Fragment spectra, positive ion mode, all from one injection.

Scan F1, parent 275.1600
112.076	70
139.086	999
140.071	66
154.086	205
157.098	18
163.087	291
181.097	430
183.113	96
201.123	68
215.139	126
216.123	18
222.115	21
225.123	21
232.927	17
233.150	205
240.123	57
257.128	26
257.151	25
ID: Composition C12H23N2O5+; not identified further. Eluted at 1.8 min.

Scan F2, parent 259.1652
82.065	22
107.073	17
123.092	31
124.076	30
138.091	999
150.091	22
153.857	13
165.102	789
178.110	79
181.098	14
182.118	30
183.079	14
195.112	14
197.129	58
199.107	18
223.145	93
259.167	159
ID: Best ion formula, uncertain: C12H23N2O4+. Eluted at 0.9 min.

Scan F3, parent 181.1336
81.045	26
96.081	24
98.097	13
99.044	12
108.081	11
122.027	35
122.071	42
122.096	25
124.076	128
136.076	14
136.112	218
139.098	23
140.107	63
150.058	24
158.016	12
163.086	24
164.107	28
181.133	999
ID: Composition C10H17N2O+; not identified further. Eluted at 0.9 min.

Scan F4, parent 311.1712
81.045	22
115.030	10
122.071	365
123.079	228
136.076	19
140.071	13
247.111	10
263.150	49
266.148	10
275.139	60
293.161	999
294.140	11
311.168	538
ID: No annotation. Eluted at 2.0 min.

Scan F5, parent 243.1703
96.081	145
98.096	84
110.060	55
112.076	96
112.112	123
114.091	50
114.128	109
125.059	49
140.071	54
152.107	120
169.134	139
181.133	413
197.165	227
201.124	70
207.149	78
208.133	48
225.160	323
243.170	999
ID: Composition C12H23N2O3+; not identified further. Eluted at 1.1 min.

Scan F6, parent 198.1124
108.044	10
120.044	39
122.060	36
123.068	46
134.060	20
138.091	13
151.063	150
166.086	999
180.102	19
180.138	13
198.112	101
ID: Likely formula C10H15NO3 ([M+H]+, ion C10H16NO3+). Eluted at 2.1 min.

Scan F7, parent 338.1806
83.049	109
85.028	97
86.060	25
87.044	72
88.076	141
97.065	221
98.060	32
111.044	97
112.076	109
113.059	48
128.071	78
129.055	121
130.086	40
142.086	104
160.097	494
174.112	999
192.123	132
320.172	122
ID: Composition C14H28NO8+; not identified further. Likely class: Organooxygen compounds. Eluted at 1.0 min.

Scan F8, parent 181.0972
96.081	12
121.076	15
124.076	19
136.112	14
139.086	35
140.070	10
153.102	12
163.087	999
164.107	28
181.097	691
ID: Composition C9H13N2O2+; not identified further. Eluted at 1.0 min.

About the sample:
Source given for the study: environmental samples
MS platform: Q Exactive
Sample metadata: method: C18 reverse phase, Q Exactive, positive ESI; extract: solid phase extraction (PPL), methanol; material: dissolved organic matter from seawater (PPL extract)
Data set: Lab ETNP 2017 and 2018
Repository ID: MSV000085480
